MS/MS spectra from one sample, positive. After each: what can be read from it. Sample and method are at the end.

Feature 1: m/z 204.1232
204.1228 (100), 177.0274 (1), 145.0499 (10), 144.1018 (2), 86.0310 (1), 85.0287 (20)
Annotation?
Composition C9H18NO4+; not identified further. Likely class: Carboxylic acids and derivatives. Estimated probability 1.00. RT 0.3 min.
Fragment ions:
- 85.0287 C4H5O2+
- 144.1018 C7H14NO2+
- 145.0499 C6H9O4+
- 204.1228 precursor

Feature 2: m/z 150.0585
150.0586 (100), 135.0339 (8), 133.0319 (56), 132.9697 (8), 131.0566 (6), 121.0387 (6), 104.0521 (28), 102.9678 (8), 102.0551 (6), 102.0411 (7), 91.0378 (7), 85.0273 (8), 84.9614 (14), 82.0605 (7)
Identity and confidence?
Ion C5H12NO2S+, likely [M+H]+ of C5H11NO2S; structure open. Estimated probability 0.92. RT 0.4 min.
Fragment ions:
- 102.0551 C4H8NO2+
- 104.0521 C4H10NS+
- 133.0319 C5H9O2S+
- 150.0586 precursor
Structure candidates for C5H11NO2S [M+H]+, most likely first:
- Methionine, CSCCC(N)C(=O)O: 0.33
- other: 0.67

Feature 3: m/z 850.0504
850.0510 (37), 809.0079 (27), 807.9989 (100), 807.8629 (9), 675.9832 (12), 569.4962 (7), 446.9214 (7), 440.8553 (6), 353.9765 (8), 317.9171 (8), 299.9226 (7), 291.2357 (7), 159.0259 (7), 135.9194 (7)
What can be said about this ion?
Not annotated. RT 0.7 min.

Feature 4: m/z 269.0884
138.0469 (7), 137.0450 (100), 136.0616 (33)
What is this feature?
Best structure, with high confidence: Inosine, O=c1nc[nH]c2c1ncn2C1OC(CO)C(O)C1O (C10H12N4O5, [M+H]+). Likely class: Purine nucleosides. Estimated probability 0.91. RT 0.9 min.
Structure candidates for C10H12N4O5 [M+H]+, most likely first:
- Inosine, O=c1nc[nH]c2c1ncn2C1OC(CO)C(O)C1O: 0.91
- other: 0.09

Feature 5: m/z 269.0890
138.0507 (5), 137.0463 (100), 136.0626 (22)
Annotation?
Best structure, with high confidence: Inosine, O=c1nc[nH]c2c1ncn2C1OC(CO)C(O)C1O (C10H12N4O5, [M+H]+). Likely class: Purine nucleosides. Estimated probability 0.91. RT 0.9 min.
Fragment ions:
- 136.0626 C7H8N2O+•
- 137.0463 C5H5N4O+ from *n1cnc2c(=O)nc[nH]c21
Structure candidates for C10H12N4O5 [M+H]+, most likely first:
- Inosine, O=c1nc[nH]c2c1ncn2C1OC(CO)C(O)C1O: 0.91
- other: 0.09

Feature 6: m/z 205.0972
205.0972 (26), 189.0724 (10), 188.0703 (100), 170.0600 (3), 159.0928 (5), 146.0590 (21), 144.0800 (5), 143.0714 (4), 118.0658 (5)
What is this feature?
Neutral formula C11H12N2O2 ([M+H]+); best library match Tryptophan, SMILES NC(Cc1c[nH]c2ccccc12)C(=O)O. The spectrum does not separate it from O=C(O)CNCc1c[nH]c2ccccc12. Compound class: Organoheterocyclic compounds / Indoles and derivatives. RT 1.8 min.
Fragment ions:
- 118.0658 C8H8N+
- 144.0800 C10H10N+
- 146.0590 C9H8NO+
- 170.0600 C11H8NO+
- 188.0703 C11H10NO2+
- 205.0972 precursor

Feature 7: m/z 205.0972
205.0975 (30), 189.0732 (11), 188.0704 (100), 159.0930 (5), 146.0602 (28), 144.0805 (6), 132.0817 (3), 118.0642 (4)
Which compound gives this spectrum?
[M+H]+ of Tryptophan (C11H12N2O2); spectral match. NC(Cc1c[nH]c2ccccc12)C(=O)O The isomer O=C(O)CNCc1c[nH]c2ccccc12 fits about as well. (Organoheterocyclic compounds / Indoles and derivatives). RT 1.8 min.
Fragment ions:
- 118.0642 C8H8N+
- 132.0817 C9H10N+
- 144.0805 C10H10N+
- 146.0602 C9H8NO+
- 188.0704 C11H10NO2+
- 205.0975 precursor

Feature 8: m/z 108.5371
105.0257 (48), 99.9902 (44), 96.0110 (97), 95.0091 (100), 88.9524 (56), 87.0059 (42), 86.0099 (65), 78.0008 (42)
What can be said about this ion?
Unknown. RT 2.5 min.

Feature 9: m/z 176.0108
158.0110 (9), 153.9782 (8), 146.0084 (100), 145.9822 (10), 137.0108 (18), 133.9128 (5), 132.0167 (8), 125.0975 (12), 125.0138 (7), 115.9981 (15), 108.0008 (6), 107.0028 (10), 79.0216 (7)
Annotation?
Unknown. RT 2.6 min.

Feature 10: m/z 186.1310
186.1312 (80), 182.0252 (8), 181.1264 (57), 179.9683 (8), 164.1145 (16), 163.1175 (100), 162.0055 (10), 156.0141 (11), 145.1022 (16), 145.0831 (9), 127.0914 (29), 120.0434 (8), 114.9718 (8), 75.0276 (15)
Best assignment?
Unknown. RT 2.7 min.

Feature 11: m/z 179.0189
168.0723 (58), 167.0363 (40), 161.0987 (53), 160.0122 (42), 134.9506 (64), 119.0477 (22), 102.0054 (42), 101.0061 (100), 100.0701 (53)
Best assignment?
Unassigned. RT 3.0 min.

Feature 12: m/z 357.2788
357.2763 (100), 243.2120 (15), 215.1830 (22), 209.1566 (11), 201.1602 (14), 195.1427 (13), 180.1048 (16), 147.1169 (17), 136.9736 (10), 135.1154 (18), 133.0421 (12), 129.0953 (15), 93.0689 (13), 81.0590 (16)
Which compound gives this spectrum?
Unknown. RT 3.2 min.

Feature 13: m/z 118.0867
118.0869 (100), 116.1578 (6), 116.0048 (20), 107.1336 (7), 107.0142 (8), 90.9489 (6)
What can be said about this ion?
No confident match or formula. RT 3.4 min.

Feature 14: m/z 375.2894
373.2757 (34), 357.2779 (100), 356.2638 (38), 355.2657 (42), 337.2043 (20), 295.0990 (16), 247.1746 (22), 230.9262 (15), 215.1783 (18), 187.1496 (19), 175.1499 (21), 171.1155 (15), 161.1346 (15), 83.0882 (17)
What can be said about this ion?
No annotation. RT 3.5 min.

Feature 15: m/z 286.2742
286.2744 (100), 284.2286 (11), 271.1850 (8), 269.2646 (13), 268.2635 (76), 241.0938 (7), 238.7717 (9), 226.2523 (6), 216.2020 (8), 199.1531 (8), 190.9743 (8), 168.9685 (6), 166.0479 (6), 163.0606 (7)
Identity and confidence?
Composition C17H36NO2+; not identified further. Estimated probability 0.91. RT 3.5 min.
Fragment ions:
- 226.2523 C15H32N+
- 268.2635 C17H34NO+
- 286.2744 precursor
Structure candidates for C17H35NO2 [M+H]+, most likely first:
- 3-dehydro-15-methylhexadecasphinganine, CC(C)CCCCCCCCCCCC(=O)C(N)CO: 0.11
- other: 0.89

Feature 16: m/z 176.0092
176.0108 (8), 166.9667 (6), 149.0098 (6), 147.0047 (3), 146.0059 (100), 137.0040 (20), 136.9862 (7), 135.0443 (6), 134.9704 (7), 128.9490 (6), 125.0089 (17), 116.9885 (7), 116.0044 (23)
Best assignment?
No confident match or formula. RT 3.5 min.

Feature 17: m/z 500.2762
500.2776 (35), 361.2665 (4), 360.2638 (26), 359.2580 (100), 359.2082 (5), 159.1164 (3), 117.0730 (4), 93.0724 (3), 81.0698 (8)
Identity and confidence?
Level 3: LPE 20:5 | C25H42NO7P | [M+H]+. RT 3.6 min.
Fragment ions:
- 81.0698 C6H9+
- 359.2580 C23H35O3+
- 500.2776 precursor

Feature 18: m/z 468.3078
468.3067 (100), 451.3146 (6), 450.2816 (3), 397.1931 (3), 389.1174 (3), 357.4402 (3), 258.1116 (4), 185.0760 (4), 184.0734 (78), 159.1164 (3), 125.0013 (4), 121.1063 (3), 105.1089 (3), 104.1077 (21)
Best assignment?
LPC 14:0, C22H46NO7P, [M+H]+; lysophosphatidylcholine by its class-specific fragments. RT 3.7 min.
Fragment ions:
- 104.1077 C5H14NO+
- 184.0734 C5H15NO4P+
- 468.3067 precursor

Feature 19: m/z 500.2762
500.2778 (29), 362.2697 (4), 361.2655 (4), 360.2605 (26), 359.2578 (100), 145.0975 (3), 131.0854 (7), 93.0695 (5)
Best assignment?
Fragments are those of a lysophosphatidylethanolamine. Mass fits LPE 20:5, C25H42NO7P, as [M+H]+. Double-bond position and branching are not determined. RT 3.7 min.
Fragment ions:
- 93.0695 C7H9+
- 131.0854 C10H11+
- 359.2578 C23H35O3+
- 500.2778 precursor

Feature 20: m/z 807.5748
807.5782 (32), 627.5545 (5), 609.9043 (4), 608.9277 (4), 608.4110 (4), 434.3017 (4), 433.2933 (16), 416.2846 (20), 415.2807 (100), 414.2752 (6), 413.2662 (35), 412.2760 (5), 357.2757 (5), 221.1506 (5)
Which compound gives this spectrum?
Composition C48H80NaO8+; not identified further. Likely class: Steroids and steroid derivatives. Estimated probability 1.00. RT 3.8 min.
Fragment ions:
- 221.1506 C12H22NaO2+
- 357.2757 C22H38NaO2+
- 413.2662 C24H38NaO4+
- 415.2807 C24H40NaO4+
- 627.5545 C38H75O6+
- 807.5782 precursor

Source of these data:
Sample origin: Mus musculus
Instrument: maXis
Study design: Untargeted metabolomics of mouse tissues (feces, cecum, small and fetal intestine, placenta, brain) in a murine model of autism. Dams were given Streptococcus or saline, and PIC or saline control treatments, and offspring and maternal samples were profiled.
Study: CalTech murine model autism study
